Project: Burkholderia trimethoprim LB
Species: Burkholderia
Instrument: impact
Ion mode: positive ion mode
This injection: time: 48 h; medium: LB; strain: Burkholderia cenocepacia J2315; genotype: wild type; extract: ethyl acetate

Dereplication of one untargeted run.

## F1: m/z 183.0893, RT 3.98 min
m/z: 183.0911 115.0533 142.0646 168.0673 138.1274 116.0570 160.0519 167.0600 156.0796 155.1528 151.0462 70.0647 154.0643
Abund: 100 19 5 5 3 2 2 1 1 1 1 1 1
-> Harman, Cc1nccc2c1[nH]c1ccccc12; C12H10N2, [M+H]+. No standard was run. Likely class: Harmala alkaloids.
Possible structures for C12H10N2 [M+H]+ (probability): Harman, Cc1nccc2c1[nH]c1ccccc12 0.90; none of these 0.10
Peak formulas, by exact mass: 183.0911 C12H11N2+ precursor; 168.0673 C11H8N2+•; 167.0600 C11H7N2+ (loss of CH4); 156.0796 C11H10N+ (loss of HCN); 154.0643 C11H8N+ (loss of CH3N); 142.0646 C10H8N+ (loss of C2H3N); 115.0533 C9H7+ (loss of C3H4N2)

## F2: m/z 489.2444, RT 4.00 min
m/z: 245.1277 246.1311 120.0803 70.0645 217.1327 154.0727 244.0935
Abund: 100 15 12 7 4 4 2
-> Ion formula C28H33N4O4+; adduct and structure open. Likely class: Carboxylic acids and derivatives.
Peak formulas, by exact mass: 245.1277 C14H17N2O2+; 120.0803 C8H10N+; 70.0645 C4H8N+

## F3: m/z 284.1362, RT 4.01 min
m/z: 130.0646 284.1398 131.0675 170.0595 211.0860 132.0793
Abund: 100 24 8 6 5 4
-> [M+H]+ of C16H17N3O2: cyclo(L-Trp-L-Pro), O=C1NC(Cc2c[nH]c3ccccc23)C(=O)N2CCCC12, or an isomer much like it. Likely class: Carboxylic acids and derivatives.
Possible structures for C16H17N3O2 [M+H]+ (probability): cyclo(L-Trp-L-Pro), O=C1NC(Cc2c[nH]c3ccccc23)C(=O)N2CCCC12 0.98; none of these 0.02
Peak formulas, by exact mass: 284.1398 C16H18N3O2+ precursor; 211.0860 C13H11N2O+ (loss of C3H7NO); 170.0595 C11H8NO+; 130.0646 C9H8N+

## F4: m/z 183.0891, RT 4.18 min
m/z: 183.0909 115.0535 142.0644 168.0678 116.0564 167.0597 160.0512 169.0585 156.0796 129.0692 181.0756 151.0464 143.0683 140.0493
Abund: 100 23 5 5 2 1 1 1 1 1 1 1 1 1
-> Harman, Cc1nccc2c1[nH]c1ccccc12; C12H10N2, [M+H]+. No standard was run. Likely class: Harmala alkaloids.
Possible structures for C12H10N2 [M+H]+ (probability): Harman, Cc1nccc2c1[nH]c1ccccc12 0.93; none of these 0.07
Peak formulas, by exact mass: 183.0909 C12H11N2+ precursor; 168.0678 C11H8N2+•; 167.0597 C11H7N2+ (loss of CH4); 142.0644 C10H8N+ (loss of C2H3N); 115.0535 C9H7+ (loss of C3H4N2)

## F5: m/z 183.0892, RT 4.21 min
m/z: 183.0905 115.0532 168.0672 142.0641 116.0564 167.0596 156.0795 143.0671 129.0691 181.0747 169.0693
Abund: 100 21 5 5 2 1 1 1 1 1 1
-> Harman, Cc1nccc2c1[nH]c1ccccc12; C12H10N2, [M+H]+. No standard was run. Likely class: Harmala alkaloids.
Possible structures for C12H10N2 [M+H]+ (probability): Harman, Cc1nccc2c1[nH]c1ccccc12 0.93; none of these 0.07
Peak formulas, by exact mass: 183.0905 C12H11N2+ precursor; 168.0672 C11H8N2+•; 167.0596 C11H7N2+ (loss of CH4); 142.0641 C10H8N+ (loss of C2H3N); 115.0532 C9H7+ (loss of C3H4N2)

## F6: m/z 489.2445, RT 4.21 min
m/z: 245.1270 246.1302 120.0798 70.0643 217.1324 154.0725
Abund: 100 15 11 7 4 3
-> Ion formula C28H33N4O4+; adduct and structure open. Likely class: Carboxylic acids and derivatives.
Peak formulas, by exact mass: 245.1270 C14H17N2O2+; 120.0798 C8H10N+; 70.0643 C4H8N+

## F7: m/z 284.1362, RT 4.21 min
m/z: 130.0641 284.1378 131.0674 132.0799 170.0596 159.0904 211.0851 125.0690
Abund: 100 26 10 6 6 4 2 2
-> [M+H]+ of C16H17N3O2: cyclo(L-Trp-L-Pro), O=C1NC(Cc2c[nH]c3ccccc23)C(=O)N2CCCC12, or an isomer much like it. Likely class: Carboxylic acids and derivatives.
Possible structures for C16H17N3O2 [M+H]+ (probability): cyclo(L-Trp-L-Pro), O=C1NC(Cc2c[nH]c3ccccc23)C(=O)N2CCCC12 0.98; none of these 0.02
Peak formulas, by exact mass: 284.1378 C16H18N3O2+ precursor; 170.0596 C11H8NO+; 132.0799 C9H10N+; 130.0641 C9H8N+

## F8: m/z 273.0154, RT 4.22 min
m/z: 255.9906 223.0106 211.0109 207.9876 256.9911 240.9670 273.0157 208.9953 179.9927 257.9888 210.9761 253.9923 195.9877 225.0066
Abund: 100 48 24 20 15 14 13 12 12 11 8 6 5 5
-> C9H9N2O6S+ fits the precursor and fragments; [M+H]+ of C9H8N2O6S. Structure not assigned.
Peak formulas, by exact mass: 273.0157 C9H9N2O6S+ precursor; 255.9906 C9H6NO6S+ (loss of NH3); 223.0106 C9H5NO6+•; 211.0109 C8H5NO6+•

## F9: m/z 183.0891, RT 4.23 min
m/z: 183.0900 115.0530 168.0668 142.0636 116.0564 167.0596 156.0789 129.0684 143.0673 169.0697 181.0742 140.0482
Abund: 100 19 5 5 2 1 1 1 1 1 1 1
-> No annotation.

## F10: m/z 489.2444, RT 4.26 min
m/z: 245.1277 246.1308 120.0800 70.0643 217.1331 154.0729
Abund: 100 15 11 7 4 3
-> Ion formula C28H33N4O4+; adduct and structure open. Likely class: Carboxylic acids and derivatives.
Peak formulas, by exact mass: 245.1277 C14H17N2O2+; 217.1331 C13H17N2O+; 120.0800 C8H10N+; 70.0643 C4H8N+

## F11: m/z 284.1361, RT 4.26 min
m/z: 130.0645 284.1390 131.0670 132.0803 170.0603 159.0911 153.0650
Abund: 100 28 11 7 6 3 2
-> [M+H]+ of C16H17N3O2: cyclo(L-Trp-L-Pro), O=C1NC(Cc2c[nH]c3ccccc23)C(=O)N2CCCC12, or an isomer much like it. Likely class: Carboxylic acids and derivatives.
Possible structures for C16H17N3O2 [M+H]+ (probability): cyclo(L-Trp-L-Pro), O=C1NC(Cc2c[nH]c3ccccc23)C(=O)N2CCCC12 0.98; none of these 0.02
Peak formulas, by exact mass: 284.1390 C16H18N3O2+ precursor; 170.0603 C11H8NO+; 132.0803 C9H10N+; 130.0645 C9H8N+

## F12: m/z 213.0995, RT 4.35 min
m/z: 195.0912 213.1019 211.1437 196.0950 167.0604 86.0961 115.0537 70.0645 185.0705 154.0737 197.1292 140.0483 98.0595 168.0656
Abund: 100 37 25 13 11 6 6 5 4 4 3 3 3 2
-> Likely formula C13H12N2O ([M+H]+, ion C13H13N2O+).
Possible structures for C13H12N2O [M+H]+ (probability): Cordysinin C, CC(O)c1nccc2c1[nH]c1ccccc12 0.24; 2-(9H-beta-Carbolin-1-yl)ethanol, OCCc1nccc2c1[nH]c1ccccc12 0.17; 2-(1H-perimidin-2-yl)ethanol, OCCC1=Nc2cccc3cccc(c23)N1 0.06; 1-(1H-perimidin-2-yl)ethanol, CC(O)C1=Nc2cccc3cccc(c23)N1 0.05; none of these 0.48
Peak formulas, by exact mass: 213.1019 C13H13N2O+ precursor; 195.0912 C13H11N2+ (loss of H2O); 167.0604 C11H7N2+ (loss of C2H6O); 115.0537 C9H7+ (loss of C4H6N2O); 70.0645 C4H8N+
